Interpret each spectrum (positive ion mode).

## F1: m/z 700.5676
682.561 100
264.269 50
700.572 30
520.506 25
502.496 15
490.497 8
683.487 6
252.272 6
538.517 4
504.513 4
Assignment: Lipid: HexCer 18:1;O2/16:0 (C40H77NO8, [M+H]+). Double-bond positions are not determined. Retention 372 s.
Annotated peaks: 700.572 C40H78NO8+ (precursor); 682.561 C40H76NO7+ (H2O lost); 538.517 C34H68NO3+ (C6H10O5 lost); 520.506 C34H66NO2+ (C6H12O6 lost); 504.513 C34H66NO+ (C6H12O7 lost); 502.496 C34H64NO+ (C6H14O7 lost); 490.497 C33H64NO+; 264.269 C18H34N+

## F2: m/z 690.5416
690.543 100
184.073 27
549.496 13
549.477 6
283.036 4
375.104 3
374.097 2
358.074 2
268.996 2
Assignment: Lipid: PC O-30:1 (C38H76NO7P, [M+H]+). Only the total of carbons and double bonds is known. Retention 378 s.
Annotated peaks: 690.543 C38H77NO7P+ (precursor); 184.073 C5H15NO4P+

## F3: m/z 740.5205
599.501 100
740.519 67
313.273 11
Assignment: The ion is C41H75NO8P+. Class: Glycerophospholipids. Retention 380 s.
Annotated peaks: 740.519 C41H75NO8P+ (precursor); 599.501 C39H67O4+ (C2H8NO4P lost); 313.273 C19H37O3+

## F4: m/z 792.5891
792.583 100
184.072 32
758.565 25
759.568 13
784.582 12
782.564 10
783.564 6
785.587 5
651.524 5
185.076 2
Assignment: [M+H]+ of PC O-38:6, C46H82NO7P (rule-based lipid annotation). Only the total of carbons and double bonds is known. Retention 381 s.
Annotated peaks: 792.583 C46H83NO7P+ (precursor); 758.565 C46H79O6P+•; 184.072 C5H15NO4P+

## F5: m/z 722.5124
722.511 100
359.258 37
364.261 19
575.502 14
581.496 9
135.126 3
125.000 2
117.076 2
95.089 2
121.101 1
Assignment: C41H73NO7P+; most likely C41H72NO7P as [M+H]+. No structure assigned. Class: Glycerophospholipids. Retention 383 s.
Annotated peaks: 722.511 C41H73NO7P+ (precursor); 581.496 C39H65O3+ (C2H8NO4P lost); 575.502 C37H67O4+ (C4H6NO3P lost); 359.258 C23H35O3+; 125.000 C2H6O4P+

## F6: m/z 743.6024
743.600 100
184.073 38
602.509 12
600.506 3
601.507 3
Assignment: SM 37:2;O2, C42H83N2O6P, [M+H]+; sphingomyelin by its class-specific fragments. Retention 383 s.
Annotated peaks: 743.600 C42H84N2O6P+ (precursor); 184.073 C5H15NO4P+

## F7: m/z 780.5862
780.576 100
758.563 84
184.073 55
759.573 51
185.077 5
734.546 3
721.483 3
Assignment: The ion is best explained as C45H83NO7P+. Retention 386 s.
Annotated peaks: 184.073 C5H15NO4P+

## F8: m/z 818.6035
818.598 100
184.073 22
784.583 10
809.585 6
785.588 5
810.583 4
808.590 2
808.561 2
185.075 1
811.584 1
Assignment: [M+H]+ of PC O-40:7, C48H84NO7P (rule-based lipid annotation). Retention 387 s.
Annotated peaks: 818.598 C48H85NO7P+ (precursor); 184.073 C5H15NO4P+

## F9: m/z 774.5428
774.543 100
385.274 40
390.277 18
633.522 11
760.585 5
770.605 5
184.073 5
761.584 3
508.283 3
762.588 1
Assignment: The ion is C45H77NO7P+. Class: Glycerophospholipids. Retention 405 s.
Annotated peaks: 774.543 C45H77NO7P+ (precursor); 508.283 C27H43NO6P+; 385.274 C25H37O3+; 184.073 C5H15NO4P+

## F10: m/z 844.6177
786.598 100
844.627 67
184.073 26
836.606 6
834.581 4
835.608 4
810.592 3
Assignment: Unknown. Retention 407 s.

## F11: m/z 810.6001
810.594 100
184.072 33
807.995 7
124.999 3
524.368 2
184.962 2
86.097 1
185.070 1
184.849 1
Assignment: Level 3: PC 38:4 | C46H84NO8P | [M+H]+. Only the total of carbons and double bonds is known. Retention 409 s.
Annotated peaks: 810.594 C46H85NO8P+ (precursor); 524.368 C26H55NO7P+; 184.072 C5H15NO4P+; 124.999 C2H6O4P+

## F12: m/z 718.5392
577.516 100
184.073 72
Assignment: The ion is C39H77NO8P+. Class: Glycerophospholipids. Retention 411 s.
Annotated peaks: 577.516 C37H69O4+ (C2H8NO4P lost); 184.073 C5H15NO4P+

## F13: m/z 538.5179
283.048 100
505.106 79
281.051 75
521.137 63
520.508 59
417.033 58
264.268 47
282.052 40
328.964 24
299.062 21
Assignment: Lipid: Cer 18:1;O2/16:0 (C34H67NO3, [M+H]+). Double-bond positions are not determined. Retention 413 s.
Annotated peaks: 520.508 C34H66NO2+ (H2O lost); 264.268 C18H34N+

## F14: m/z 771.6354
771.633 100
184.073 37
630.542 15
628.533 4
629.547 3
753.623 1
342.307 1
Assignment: Fragments are those of a sphingomyelin. Mass fits SM 39:2;O2, C44H87N2O6P, as [M+H]+. Retention 419 s.
Annotated peaks: 771.633 C44H88N2O6P+ (precursor); 184.073 C5H15NO4P+

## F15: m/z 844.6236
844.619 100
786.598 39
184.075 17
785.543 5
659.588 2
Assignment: Not annotated. Retention 425 s.

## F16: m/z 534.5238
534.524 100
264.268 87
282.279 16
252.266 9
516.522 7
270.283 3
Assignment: The ion is C35H68NO2+. Retention 429 s.
Annotated peaks: 534.524 C35H68NO2+ (precursor); 282.279 C18H36NO+; 264.268 C18H34N+

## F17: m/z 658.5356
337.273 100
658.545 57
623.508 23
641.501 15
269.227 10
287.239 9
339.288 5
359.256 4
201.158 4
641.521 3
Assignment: Level 3: C41H68O5 | [M+NH4]+ | DG 18:2_20:4 or isomer. Chain lengths come from the fragments; sn-positions and double-bond positions are open. Retention 436 s.
Annotated peaks: 658.545 C41H72NO5+ (precursor); 359.256 C23H35O3+; 339.288 C21H39O3+; 337.273 C21H37O3+; 269.227 C20H29+

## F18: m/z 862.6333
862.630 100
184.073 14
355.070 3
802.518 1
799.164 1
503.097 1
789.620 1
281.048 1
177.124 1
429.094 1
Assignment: PC 42:6, C50H88NO8P, [M+H]+; phosphatidylcholine by its class-specific fragments. Sum composition; the individual chains are not resolved. Retention 443 s.
Annotated peaks: 862.630 C50H89NO8P+ (precursor); 184.073 C5H15NO4P+

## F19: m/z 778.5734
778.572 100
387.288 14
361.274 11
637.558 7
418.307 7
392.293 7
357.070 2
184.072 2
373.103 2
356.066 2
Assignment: The ion is C45H81NO7P+. Class: Glycerophospholipids. Retention 445 s.
Annotated peaks: 778.572 C45H81NO7P+ (precursor); 637.558 C43H73O3+ (C2H8NO4P lost); 418.307 C22H45NO4P+; 387.288 C25H39O3+; 361.274 C23H37O3+; 184.072 C5H15NO4P+

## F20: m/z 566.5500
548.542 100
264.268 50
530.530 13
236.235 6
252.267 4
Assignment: [M+H]+ of Cer 18:1;O2/18:0, C36H71NO3; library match, given at the level the spectrum supports. Double-bond positions are not determined. Compound class: ceramide. Retention 449 s.
Annotated peaks: 548.542 C36H70NO2+ (H2O lost); 530.530 C36H68NO+ (2 H2O lost); 264.268 C18H34N+

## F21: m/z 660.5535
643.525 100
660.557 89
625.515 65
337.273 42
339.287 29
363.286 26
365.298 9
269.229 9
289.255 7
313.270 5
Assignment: [M+NH4]+ of DG 38:5, C41H70O5 (rule-based lipid annotation). Retention 453 s.
Annotated peaks: 660.557 C41H74NO5+ (precursor); 643.525 C41H71O5+ (NH3 lost); 625.515 C41H69O4+ (H2O + NH3 lost); 337.273 C21H37O3+

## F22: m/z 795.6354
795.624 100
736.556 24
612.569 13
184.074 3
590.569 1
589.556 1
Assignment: C44H89N2NaO6P+; most likely C44H89N2O6P as [M+Na]+. No structure assigned. Retention 453 s.
Annotated peaks: 736.556 C41H80NNaO6P+ (C3H9N lost); 590.569 C42H72N+

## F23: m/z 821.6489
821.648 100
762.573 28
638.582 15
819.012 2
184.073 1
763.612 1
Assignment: C46H91N2NaO6P+; most likely C46H91N2O6P as [M+Na]+. No structure assigned. Class: Sphingolipids. Retention 457 s.
Annotated peaks: 821.648 C46H91N2NaO6P+ (precursor); 762.573 C43H82NNaO6P+ (C3H9N lost)

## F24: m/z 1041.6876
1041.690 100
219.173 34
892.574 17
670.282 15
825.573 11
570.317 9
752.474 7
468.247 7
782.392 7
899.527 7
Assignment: Unassigned. Retention 458 s.

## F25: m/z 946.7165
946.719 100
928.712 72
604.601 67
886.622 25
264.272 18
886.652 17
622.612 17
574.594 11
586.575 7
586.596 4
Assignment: C52H100NO13+; most likely C52H99NO13 as [M+H]+. No structure assigned. Retention 461 s.
Annotated peaks: 946.719 C52H100NO13+ (precursor); 928.712 C52H98NO12+ (H2O lost); 622.612 C40H80NO3+; 604.601 C40H78NO2+; 586.596 C40H76NO+; 586.575 C36H76NO4+; 574.594 C39H76NO+

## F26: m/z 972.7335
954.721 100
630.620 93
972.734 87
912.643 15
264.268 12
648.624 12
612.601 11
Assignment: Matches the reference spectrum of Hex2Cer 18:1;O2/24:1: C54H101NO13, ion [M+H]+. Retention 461 s.
Annotated peaks: 972.734 C54H102NO13+ (precursor); 954.721 C54H100NO12+ (H2O lost); 630.620 C42H80NO2+; 264.268 C18H34N+

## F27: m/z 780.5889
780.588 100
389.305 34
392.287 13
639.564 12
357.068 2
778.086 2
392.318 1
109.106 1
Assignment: The ion is C45H83NO7P+. Class: Glycerophospholipids. Retention 462 s.
Annotated peaks: 780.588 C45H83NO7P+ (precursor); 389.305 C25H41O3+

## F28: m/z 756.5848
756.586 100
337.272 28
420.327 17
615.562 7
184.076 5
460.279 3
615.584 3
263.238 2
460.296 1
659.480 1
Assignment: The ion is C43H83NO7P+. Retention 475 s.
Annotated peaks: 756.586 C43H83NO7P+ (precursor); 615.584 C38H80O3P+ (C5H3NO4 lost); 460.279 C23H43NO6P+; 337.272 C21H37O3+; 263.238 C18H31O+; 184.076 C12H10NO+

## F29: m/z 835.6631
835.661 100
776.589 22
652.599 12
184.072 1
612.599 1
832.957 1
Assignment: Lipid SM 42:2;O2 (C47H93N2O6P, [M+Na]+); chains and positions are not fixed. Retention 475 s.
Annotated peaks: 835.661 C47H93N2NaO6P+ (precursor); 776.589 C44H84NNaO6P+ (C3H9N lost)

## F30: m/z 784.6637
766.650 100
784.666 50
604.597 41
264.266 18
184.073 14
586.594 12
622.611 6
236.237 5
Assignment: C46H90NO8+; most likely C46H89NO8 as [M+H]+. No structure assigned. Class: Sphingolipids. Retention 478 s.
Annotated peaks: 784.666 C46H90NO8+ (precursor); 766.650 C46H88NO7+ (H2O lost); 622.611 C40H80NO3+ (C6H10O5 lost); 604.597 C44H76+•; 586.594 C40H76NO+ (C6H14O7 lost); 236.237 C16H30N+; 184.073 C9H12O4+•

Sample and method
Run type: pooled QC
Project: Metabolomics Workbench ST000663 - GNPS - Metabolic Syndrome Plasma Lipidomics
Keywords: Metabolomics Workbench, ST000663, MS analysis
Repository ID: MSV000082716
